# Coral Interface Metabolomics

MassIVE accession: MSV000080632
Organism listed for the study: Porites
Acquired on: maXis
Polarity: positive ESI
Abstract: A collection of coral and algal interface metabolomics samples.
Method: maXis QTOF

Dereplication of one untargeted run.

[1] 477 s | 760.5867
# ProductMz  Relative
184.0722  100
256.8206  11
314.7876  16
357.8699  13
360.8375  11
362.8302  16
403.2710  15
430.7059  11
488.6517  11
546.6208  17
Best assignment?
Lipid: PC 34:1 (C42H82NO8P, [M+H]+). Only the total of carbons and double bonds is known.

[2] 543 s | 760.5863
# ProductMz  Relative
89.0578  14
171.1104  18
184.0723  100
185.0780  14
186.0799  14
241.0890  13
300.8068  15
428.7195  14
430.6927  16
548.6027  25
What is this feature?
Level 3: PC 34:1 | C42H82NO8P | [M+H]+. Only the total of carbons and double bonds is known.
